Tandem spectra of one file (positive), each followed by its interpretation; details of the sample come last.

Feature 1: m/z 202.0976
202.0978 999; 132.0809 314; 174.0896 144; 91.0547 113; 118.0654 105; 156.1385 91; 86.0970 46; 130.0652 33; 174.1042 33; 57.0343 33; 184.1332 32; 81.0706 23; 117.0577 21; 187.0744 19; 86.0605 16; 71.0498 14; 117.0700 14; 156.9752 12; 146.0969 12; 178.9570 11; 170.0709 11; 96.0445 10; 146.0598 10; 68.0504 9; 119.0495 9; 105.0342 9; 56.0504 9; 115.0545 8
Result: Ion formula C11H12N3O+; adduct and structure open. (p = 1.00). RT 1.6 min.

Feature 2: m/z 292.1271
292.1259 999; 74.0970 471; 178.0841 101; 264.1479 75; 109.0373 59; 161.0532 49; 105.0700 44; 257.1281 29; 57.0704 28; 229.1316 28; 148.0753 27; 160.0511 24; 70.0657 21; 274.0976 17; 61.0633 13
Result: Ion formula C12H19N3NaO4+; adduct and structure open. Another ion of the same compound would help confirm this. (p = 0.90). RT 2.0 min.

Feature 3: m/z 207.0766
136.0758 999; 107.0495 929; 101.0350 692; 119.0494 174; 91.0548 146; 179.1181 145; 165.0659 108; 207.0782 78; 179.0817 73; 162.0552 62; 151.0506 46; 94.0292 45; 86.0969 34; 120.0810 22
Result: Ion formula C10H11N2O3+; adduct and structure open. (p = 1.00). RT 1.0 min.

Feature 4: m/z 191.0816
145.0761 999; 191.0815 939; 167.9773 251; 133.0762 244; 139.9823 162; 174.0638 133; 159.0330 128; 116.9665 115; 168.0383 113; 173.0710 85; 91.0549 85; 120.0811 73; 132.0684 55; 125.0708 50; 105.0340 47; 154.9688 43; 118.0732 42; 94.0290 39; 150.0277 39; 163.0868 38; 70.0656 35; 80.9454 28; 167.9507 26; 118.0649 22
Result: Ion C10H11N2O2+, likely [M+H]+ of C10H10N2O2; structure open. (p = 0.92). RT 2.0 min.
Ranked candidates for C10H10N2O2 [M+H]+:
40% 2-hydroxy-N-(1H-indol-3-yl)acetamide, O=C(CO)Nc1c[nH]c2ccccc12
9% 2-hydroxy-N-(1H-indol-2-yl)acetamide, O=C(CO)Nc1cc2ccccc2[nH]1
51% other

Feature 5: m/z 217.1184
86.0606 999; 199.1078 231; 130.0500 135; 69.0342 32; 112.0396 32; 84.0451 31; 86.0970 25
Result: Fragments: 199.1078 C9H15N2O3+, 86.0606 C4H8NO+. Ion C9H17N2O4+, likely [M+H]+ of C9H16N2O4; structure open. (p = 0.88). RT 1.4 min.

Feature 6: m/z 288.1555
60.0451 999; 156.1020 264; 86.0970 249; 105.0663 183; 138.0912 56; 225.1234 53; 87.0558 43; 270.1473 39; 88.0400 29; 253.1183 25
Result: Ion formula C12H22N3O5+; adduct and structure open. Another ion of the same compound would help confirm this. (p = 0.92). RT 1.5 min.

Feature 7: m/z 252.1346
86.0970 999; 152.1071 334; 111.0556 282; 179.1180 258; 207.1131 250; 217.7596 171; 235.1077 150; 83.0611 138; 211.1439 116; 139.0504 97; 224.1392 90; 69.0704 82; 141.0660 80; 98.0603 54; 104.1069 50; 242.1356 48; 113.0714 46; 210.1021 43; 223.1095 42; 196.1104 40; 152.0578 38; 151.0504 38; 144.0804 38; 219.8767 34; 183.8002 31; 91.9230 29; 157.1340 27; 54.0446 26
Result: Assigned ions: 179.1180 C10H15N2O+, 152.1071 C9H14NO+, 111.0556 C5H7N2O+, 86.0970 C5H12N+. Ion C12H18N3O3+, likely [M+H]+ of C12H17N3O3; structure open. (p = 0.78). RT 2.4 min.

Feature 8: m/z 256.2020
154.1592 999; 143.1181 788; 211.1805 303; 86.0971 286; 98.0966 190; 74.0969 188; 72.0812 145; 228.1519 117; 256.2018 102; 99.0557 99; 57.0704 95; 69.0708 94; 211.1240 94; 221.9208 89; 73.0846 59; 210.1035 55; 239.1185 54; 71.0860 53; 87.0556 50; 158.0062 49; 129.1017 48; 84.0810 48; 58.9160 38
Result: Assigned ions: 211.1805 C12H23N2O+, 154.1592 C10H20N+, 143.1181 C7H15N2O+, 98.0966 C6H12N+, 86.0971 C5H12N+, 74.0969 C4H12N+. Ion formula C13H26N3O2+; adduct and structure open. (p = 0.93). RT 1.4 min.

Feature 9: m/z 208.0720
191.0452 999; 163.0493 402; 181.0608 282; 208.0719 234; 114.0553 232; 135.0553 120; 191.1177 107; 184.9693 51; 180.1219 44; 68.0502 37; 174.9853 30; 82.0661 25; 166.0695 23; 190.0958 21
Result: Ion formula C9H10N3O3+; adduct and structure open. (p = 0.99). RT 0.8 min.

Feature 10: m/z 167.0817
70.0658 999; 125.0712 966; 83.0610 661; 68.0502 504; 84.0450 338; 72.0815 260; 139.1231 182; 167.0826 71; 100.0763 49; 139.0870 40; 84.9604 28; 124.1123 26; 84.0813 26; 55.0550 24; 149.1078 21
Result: Fragments: 125.0712 C6H9N2O+, 83.0610 C4H7N2+, 70.0658 C4H8N+. Ion formula C8H11N2O2+; adduct and structure open. (p = 0.99). RT 0.9 min.

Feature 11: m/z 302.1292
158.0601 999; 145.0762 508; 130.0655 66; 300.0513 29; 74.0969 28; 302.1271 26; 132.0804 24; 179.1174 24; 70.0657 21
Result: Ion formula C19H16N3O+; adduct and structure open. (p = 0.98). RT 1.8 min.

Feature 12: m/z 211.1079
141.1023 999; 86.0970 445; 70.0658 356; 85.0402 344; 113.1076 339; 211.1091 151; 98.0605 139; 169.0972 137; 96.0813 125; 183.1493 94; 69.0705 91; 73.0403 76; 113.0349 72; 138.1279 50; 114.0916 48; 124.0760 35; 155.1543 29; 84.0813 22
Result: Ion formula C10H15N2O3+; adduct and structure open. Class: Carboxylic acids and derivatives. (p = 0.99). RT 0.7 min.

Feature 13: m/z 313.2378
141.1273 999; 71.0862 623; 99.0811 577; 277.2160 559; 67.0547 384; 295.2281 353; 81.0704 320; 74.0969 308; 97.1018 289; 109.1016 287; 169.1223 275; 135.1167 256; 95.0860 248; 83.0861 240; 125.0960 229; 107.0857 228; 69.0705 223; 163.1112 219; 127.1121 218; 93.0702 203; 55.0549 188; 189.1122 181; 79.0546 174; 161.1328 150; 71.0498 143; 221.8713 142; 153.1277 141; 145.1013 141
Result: Ion formula C18H33O4+; adduct and structure open. (p = 1.00). RT 3.8 min.

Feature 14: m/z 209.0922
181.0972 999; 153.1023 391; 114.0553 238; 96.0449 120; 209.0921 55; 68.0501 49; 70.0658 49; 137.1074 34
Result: Fragments: 181.0972 C9H13N2O2+, 153.1023 C8H13N2O+, 114.0553 C5H8NO2+. Ion formula C10H13N2O3+; adduct and structure open. (p = 0.95). RT 0.6 min.
Ranked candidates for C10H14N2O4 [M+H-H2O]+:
16% Pelopurin B, O=C1N2CCCC2(O)C(=O)N2CCCC12O
84% other

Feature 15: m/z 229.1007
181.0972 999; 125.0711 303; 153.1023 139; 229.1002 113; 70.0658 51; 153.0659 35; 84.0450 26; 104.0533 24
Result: Main product ions: 181.0972 C9H13N2O2+, 153.1023 C8H13N2O+, 125.0711 C6H9N2O+, 70.0658 C4H8N+. Ion formula C10H17N2O2S+; adduct and structure open. (p = 1.00). RT 1.2 min.

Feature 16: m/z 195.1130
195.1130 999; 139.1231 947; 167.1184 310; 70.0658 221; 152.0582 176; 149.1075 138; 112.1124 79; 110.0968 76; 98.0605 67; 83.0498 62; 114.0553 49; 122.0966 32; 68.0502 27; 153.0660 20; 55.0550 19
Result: Main product ions: 167.1184 C9H15N2O+, 139.1231 C8H15N2+, 70.0658 C4H8N+. Ion formula C10H15N2O2+; adduct and structure open. (p = 1.00). RT 0.6 min.

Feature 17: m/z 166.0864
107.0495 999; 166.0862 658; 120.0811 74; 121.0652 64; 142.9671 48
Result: Ion formula C9H12NO2+; adduct and structure open. (p = 1.00). RT 1.0 min.

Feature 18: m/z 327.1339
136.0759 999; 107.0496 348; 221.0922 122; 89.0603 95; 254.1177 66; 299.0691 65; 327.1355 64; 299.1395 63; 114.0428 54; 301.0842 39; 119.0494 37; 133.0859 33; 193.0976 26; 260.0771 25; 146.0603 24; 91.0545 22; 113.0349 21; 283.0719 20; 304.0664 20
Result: Peaks explained: 136.0759 C8H10NO+, 107.0496 C7H7O+. Ion formula C18H19N2O4+; adduct and structure open. (p = 1.00). RT 1.2 min.

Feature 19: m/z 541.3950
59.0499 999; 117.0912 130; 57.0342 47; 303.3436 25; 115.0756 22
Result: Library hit: PPG (9); C27H56O10; [M+H]+; CC(O)COC(C)COC(C)COC(C)COC(C)COC(C)COC(C)COC(C)COC(C)CO. RT 3.8 min.

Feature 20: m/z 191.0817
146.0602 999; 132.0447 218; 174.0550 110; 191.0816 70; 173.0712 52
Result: Assigned ions: 174.0550 C10H8NO2+, 173.0712 C10H9N2O+, 146.0602 C9H8NO+, 132.0447 C8H6NO+. Ion formula C10H11N2O2+; adduct and structure open. (p = 1.00). RT 0.8 min.
Ranked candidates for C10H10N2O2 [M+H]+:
18% 2-(2-hydroxy-3H-indol-3-yl)acetamide, NC(=O)CC1C(O)=Nc2ccccc21
5% 2-hydroxy-3,4-dihydroquinoline-4-carboxamide, NC(=O)C1CC(O)=Nc2ccccc21
77% other

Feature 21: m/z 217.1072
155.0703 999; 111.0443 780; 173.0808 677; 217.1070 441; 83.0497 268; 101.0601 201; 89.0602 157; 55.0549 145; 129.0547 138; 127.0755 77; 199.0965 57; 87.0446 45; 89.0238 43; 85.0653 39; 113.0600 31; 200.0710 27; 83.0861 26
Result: Fragments: 173.0808 C8H13O4+, 155.0703 C8H11O3+, 111.0443 C6H7O2+, 101.0601 C5H9O2+, 89.0602 C4H9O2+, 83.0497 C5H7O+. Ion formula C10H17O5+; adduct and structure open. (p = 0.99). RT 1.8 min.

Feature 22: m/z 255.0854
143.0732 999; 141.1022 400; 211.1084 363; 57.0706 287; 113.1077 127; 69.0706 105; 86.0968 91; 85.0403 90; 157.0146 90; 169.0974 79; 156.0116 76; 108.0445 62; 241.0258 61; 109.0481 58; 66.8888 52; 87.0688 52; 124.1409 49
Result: Ion C11H12N4NaO2+, likely [M+Na]+ of C11H12N4O2; structure open. Class: Carboxylic acids and derivatives. Another ion of the same compound would help confirm this. (p = 0.93). RT 0.7 min.

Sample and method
Sample origin: Bacillus subtilis
Sample: treatment: sulfadimethoxine
Study: ChemProp2-Xenobiotic Metabolism
